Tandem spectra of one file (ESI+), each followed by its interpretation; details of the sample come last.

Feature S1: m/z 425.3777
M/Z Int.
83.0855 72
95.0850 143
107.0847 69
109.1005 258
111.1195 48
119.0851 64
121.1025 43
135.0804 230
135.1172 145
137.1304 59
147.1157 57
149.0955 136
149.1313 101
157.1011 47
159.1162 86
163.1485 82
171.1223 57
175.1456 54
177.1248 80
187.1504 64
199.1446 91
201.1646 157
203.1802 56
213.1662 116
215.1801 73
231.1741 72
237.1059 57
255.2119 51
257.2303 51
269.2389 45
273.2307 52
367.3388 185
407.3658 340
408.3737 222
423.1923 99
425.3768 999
The ion is C30H49O+. Estimated probability 0.99. Retention 11.9 min.

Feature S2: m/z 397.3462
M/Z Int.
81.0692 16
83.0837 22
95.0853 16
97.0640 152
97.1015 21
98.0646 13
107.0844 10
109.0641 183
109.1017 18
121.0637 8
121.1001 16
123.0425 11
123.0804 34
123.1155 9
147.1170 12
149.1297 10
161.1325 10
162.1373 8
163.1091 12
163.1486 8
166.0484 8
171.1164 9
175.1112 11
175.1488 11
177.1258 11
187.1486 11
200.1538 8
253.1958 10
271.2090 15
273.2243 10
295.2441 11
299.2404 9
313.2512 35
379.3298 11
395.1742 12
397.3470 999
C28H45O+; most likely C28H44O as [M+H]+. No structure assigned. Estimated probability 0.93. Retention 12.3 min.
Candidates for C28H44O [M+H]+, with the chance of each: 0.30 Ergosta-4,24(28)-dien-3-one, C=C(CCC(C)C1CCC2C3CCC4=CC(=O)CCC4(C)C3CCC12C)C(C)C; 0.04 CCC(C=CCC1CCC2C3CCC4=CC(=O)CCC4(C)C3CCC12C)C(C)C; 0.66 not listed

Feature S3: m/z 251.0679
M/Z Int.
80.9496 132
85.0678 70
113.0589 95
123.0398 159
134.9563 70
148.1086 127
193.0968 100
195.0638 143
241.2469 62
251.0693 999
No annotation. Retention 12.3 min.

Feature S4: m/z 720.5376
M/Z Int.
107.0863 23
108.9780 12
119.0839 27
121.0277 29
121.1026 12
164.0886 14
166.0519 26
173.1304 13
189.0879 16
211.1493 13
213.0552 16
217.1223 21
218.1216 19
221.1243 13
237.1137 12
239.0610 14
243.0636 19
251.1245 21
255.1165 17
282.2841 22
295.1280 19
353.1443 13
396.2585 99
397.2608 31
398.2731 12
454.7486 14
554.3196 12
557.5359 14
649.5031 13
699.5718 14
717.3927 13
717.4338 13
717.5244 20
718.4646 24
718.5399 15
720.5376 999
[M+Na]+ of HexCer 34:2;O2, C40H75NO8. Another ion of the same compound would help confirm this. Estimated probability 0.93. Retention 11.8 min.

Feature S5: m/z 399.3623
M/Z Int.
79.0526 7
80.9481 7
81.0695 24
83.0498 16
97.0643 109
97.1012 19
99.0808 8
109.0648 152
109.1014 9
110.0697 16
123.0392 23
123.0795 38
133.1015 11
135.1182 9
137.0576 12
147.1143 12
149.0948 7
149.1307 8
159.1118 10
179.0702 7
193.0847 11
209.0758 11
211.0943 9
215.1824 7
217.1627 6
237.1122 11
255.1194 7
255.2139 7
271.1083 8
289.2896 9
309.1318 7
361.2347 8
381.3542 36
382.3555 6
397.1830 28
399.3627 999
C28H47O+; most likely C28H46O as [M+H]+. No structure assigned. Estimated probability 0.94. Retention 13.0 min.
Candidates for C28H46O [M+H]+, with the chance of each: 0.48 campest-4-en-3-one, CC(C)C(C)CCC(C)C1CCC2C3CCC4=CC(=O)CCC4(C)C3CCC12C; 0.10 CCC(C)CCCC(C)C1CCC2C3CCC4=CC(=O)CCC4(C)C3CCC12C; 0.04 CCC(CCCC1CCC2C3CCC4=CC(=O)CCC4(C)C3CCC12C)C(C)C; 0.04 CC(C)CCCC(C)C1CCC2C3C(C)CC4=CC(=O)CCC4(C)C3CCC12C; 0.04 CC(C)CCCC(C)C1CCC2C3CC(C)C4=CC(=O)CCC4(C)C3CCC12C; 0.30 not listed

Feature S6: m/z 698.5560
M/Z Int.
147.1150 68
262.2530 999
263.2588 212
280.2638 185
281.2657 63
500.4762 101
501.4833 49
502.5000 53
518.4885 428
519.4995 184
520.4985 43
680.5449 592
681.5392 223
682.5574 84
C40H76NO8+; most likely C40H75NO8 as [M+H]+. No structure assigned. Estimated probability 0.96. Retention 11.9 min.

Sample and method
Species: Citrus sinensis
Instrument: maXis 4G
Preparation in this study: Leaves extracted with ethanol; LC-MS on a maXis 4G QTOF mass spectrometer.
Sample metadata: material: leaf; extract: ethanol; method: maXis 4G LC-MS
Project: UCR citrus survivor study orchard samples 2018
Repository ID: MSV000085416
